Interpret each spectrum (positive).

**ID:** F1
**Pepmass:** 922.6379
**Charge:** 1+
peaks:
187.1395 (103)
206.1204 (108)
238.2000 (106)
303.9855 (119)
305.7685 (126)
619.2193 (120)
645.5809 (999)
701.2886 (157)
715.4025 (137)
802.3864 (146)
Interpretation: Level 3: PI 39:2 | C48H89O13P | [M+NH4]+. Only the total of carbons and double bonds is known.
Peaks: 645.5809 = C42H77O4+; 303.9855 = C9H7NO9P+

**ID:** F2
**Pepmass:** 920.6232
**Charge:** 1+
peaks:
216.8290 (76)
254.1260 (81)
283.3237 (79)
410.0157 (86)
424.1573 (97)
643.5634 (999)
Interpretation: Level 3: PI 39:3 | C48H87O13P | [M+NH4]+.
Peaks: 643.5634 = C42H75O4+

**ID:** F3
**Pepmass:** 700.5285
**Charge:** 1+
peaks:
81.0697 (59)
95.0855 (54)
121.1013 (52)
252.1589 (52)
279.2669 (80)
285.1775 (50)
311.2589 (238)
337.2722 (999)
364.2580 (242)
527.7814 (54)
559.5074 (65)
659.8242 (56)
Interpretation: C39H75NO7P+; most likely C39H74NO7P as [M+H]+. No structure assigned. Likely class: Glycerophospholipids.
Peaks: 559.5074 = C37H67O3+; 337.2722 = C21H37O3+; 311.2589 = C22H33N+•; 279.2669 = C19H35O+; 252.1589 = C14H22NO3+; 121.1013 = C9H13+; 95.0855 = C7H11+; 81.0697 = C6H9+

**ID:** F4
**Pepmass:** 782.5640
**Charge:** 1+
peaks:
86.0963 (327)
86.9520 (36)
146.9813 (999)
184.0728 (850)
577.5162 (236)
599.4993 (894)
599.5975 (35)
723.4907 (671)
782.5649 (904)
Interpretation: Ion formula C42H82NNaO8P+; adduct and structure open. Likely class: Glycerophospholipids.
Peaks: 782.5649 = precursor; 723.4907 = C39H73NaO8P+ (loss of C3H9N); 146.9813 = C2H5NaO4P+; 86.0963 = C5H12N+

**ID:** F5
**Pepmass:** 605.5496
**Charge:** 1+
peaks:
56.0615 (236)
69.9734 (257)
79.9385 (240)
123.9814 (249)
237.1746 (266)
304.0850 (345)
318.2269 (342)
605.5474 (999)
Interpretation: Unassigned.

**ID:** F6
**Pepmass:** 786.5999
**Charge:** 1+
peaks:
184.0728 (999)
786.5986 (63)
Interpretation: Ion formula C44H85NO8P+; adduct and structure open. Likely class: Glycerophospholipids.
Peaks: 786.5986 = precursor; 184.0728 = C5H15NO4P+

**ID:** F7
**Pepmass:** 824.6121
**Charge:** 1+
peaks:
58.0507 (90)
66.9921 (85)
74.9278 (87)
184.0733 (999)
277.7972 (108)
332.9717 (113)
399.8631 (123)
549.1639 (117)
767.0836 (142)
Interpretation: The ion is best explained as C47H87NO8P+.
Peaks: 184.0733 = C5H15NO4P+

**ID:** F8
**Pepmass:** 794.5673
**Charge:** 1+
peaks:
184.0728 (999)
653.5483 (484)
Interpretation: Ion formula C45H81NO8P+; adduct and structure open. Likely class: Glycerophospholipids.
Peaks: 653.5483 = C43H73O4+; 184.0728 = C5H15NO4P+

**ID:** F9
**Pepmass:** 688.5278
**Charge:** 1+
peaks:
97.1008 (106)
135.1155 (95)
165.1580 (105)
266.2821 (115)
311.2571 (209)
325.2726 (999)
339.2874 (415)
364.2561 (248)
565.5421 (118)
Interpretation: C38H75NO7P+; most likely C38H74NO7P as [M+H]+. No structure assigned. Likely class: Glycerophospholipids.
Peaks: 339.2874 = C21H39O3+; 325.2726 = C20H37O3+; 311.2571 = C19H35O3+; 135.1155 = C10H15+; 97.1008 = C7H13+

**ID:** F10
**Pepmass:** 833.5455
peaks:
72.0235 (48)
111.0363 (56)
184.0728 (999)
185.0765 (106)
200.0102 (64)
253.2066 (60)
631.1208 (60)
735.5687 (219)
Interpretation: No confident match or formula.

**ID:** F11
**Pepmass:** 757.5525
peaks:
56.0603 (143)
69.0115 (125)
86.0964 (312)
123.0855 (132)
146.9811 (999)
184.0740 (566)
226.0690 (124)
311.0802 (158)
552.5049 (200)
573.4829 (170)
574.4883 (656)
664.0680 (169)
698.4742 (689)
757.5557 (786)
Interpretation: Not annotated.

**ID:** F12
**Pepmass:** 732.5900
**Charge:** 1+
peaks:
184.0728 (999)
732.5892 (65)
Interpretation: C41H83NO7P+; most likely C41H82NO7P as [M+H]+. No structure assigned. Likely class: Glycerophospholipids.
Peaks: 732.5892 = precursor; 184.0728 = C5H15NO4P+

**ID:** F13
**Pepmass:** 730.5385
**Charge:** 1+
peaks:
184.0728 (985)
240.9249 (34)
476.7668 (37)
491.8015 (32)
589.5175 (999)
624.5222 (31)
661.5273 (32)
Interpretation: Ion formula C40H77NO8P+; adduct and structure open. Likely class: Glycerophospholipids.
Peaks: 589.5175 = C38H69O4+; 184.0728 = C5H15NO4P+

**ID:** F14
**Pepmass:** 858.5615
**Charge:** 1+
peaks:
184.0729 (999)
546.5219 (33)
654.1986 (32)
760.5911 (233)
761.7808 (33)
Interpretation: Unknown.

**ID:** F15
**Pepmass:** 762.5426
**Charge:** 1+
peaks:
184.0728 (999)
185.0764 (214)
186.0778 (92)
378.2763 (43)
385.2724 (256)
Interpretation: Level 3: PC O-36:7 | C44H76NO7P | [M+H]+. Sum composition; the individual chains are not resolved.
Peaks: 385.2724 = C25H37O3+; 378.2763 = C19H41NO4P+; 184.0728 = C5H15NO4P+

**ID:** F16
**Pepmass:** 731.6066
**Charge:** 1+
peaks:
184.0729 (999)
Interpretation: Ion formula C41H84N2O6P+; adduct and structure open. Likely class: Sphingolipids.
Peaks: 184.0729 = C5H15NO4P+

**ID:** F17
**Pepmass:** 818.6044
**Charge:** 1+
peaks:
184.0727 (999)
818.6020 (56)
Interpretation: Lipid: PC O-40:7 (C48H84NO7P, [M+H]+).
Peaks: 818.6020 = precursor; 184.0727 = C5H15NO4P+

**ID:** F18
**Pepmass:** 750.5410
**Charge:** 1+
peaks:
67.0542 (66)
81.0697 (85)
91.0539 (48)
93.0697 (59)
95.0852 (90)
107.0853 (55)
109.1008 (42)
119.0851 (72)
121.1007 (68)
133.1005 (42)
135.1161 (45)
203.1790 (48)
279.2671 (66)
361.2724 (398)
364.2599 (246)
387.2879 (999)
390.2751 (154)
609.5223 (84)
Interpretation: [M+H]+ of PE O-38:6, C43H76NO7P.
Peaks: 609.5223 = C41H69O3+; 390.2751 = C20H41NO4P+; 387.2879 = C25H39O3+; 364.2599 = C18H39NO4P+; 361.2724 = C23H37O3+; 279.2671 = C19H35O+; 203.1790 = C15H23+; 135.1161 = C10H15+; 133.1005 = C10H13+; 121.1007 = C9H13+; 119.0851 = C9H11+; 109.1008 = C8H13+; 107.0853 = C8H11+; 95.0852 = C7H11+; 93.0697 = C7H9+; 91.0539 = C7H7+; 81.0697 = C6H9+; 67.0542 = C5H7+

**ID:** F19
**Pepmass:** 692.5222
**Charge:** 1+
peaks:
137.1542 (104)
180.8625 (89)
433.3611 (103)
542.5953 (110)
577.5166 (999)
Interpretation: Ion formula C37H75NO8P+; adduct and structure open. Likely class: Glycerophospholipids.

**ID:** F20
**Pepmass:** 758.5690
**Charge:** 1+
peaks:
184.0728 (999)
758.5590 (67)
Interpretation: Level 3: PC 34:2 | C42H80NO8P | [M+H]+.
Peaks: 758.5590 = precursor; 184.0728 = C5H15NO4P+

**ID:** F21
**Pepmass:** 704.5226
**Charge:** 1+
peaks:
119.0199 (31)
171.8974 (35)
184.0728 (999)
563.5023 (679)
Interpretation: Ion formula C38H75NO8P+; adduct and structure open. Likely class: Glycerophospholipids.
Peaks: 563.5023 = C36H67O4+; 184.0728 = C5H15NO4P+

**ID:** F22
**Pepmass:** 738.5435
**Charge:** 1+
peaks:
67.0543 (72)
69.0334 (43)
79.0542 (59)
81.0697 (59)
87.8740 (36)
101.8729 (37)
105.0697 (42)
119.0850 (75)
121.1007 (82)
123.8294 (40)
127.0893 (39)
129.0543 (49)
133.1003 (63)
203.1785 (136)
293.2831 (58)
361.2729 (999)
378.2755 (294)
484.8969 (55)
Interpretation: Ion formula C42H77NO7P+; adduct and structure open. Likely class: Glycerophospholipids.
Peaks: 378.2755 = C19H41NO4P+; 361.2729 = C23H37O3+; 293.2831 = C20H37O+; 203.1785 = C15H23+; 133.1003 = C10H13+; 129.0543 = C6H9O3+; 121.1007 = C9H13+; 119.0850 = C9H11+; 105.0697 = C8H9+; 81.0697 = C6H9+; 79.0542 = C6H7+; 69.0334 = C4H5O+; 67.0543 = C5H7+

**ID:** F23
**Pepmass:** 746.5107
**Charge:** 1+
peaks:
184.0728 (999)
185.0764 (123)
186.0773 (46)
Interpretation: Ion formula C41H74NNaO7P+; adduct and structure open. Likely class: Glycerophospholipids. This ion alone may not settle the call.

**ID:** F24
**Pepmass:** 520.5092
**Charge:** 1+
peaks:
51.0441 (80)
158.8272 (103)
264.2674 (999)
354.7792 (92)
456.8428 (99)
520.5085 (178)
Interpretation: Ion formula C34H66NO2+; adduct and structure open.
Peaks: 520.5085 = precursor; 264.2674 = C18H34N+

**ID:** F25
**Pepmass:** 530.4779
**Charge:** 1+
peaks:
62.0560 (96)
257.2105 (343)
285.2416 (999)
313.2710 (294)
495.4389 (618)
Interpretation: Level 3: DG 28:0 | C31H60O5 | [M+NH4]+.
Peaks: 495.4389 = C31H59O4+ (loss of H2O + NH3); 285.2416 = C17H33O3+; 257.2105 = C15H29O3+

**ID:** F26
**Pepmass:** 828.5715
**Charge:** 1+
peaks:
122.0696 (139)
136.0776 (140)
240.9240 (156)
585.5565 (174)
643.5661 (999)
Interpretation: Level 3: PS 39:3 | C45H82NO10P | [M+H]+.
Peaks: 643.5661 = C42H75O4+; 585.5565 = C40H73O2+; 240.9240 = C3NO10P+•

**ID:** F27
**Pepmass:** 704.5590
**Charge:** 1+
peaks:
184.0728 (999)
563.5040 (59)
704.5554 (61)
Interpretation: [M+H]+ of PC O-31:1, C39H78NO7P.
Peaks: 704.5554 = precursor; 563.5040 = C36H67O4+; 184.0728 = C5H15NO4P+

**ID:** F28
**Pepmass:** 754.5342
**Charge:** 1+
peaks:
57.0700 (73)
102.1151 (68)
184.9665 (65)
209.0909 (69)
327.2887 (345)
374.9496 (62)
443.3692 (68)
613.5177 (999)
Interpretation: Fragments are those of a phosphatidylethanolamine. Mass fits PE 37:4, C42H76NO8P, as [M+H]+.
Peaks: 613.5177 = C40H69O4+; 327.2887 = C20H39O3+; 57.0700 = C4H9+

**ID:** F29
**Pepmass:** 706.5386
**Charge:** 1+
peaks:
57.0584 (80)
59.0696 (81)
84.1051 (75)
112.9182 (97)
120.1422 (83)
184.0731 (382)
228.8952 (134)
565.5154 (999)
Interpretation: Ion formula C38H77NO8P+; adduct and structure open. Likely class: Glycerophospholipids.
Peaks: 565.5154 = C36H69O4+; 184.0731 = C5H15NO4P+

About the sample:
Organism: Homo sapiens
MS platform: Thermo Q Exactive Orbitrap
Run details: genotype: THEM6 overexpression; extract: butanol-methanol 1:1; strain: CWR22res; material: prostate cancer cells; chromatography: Reversed phase; Acquity CSH C18 (100 x 2.1mm, 1.7um); condition: CWR22res_T6_OE
Dataset: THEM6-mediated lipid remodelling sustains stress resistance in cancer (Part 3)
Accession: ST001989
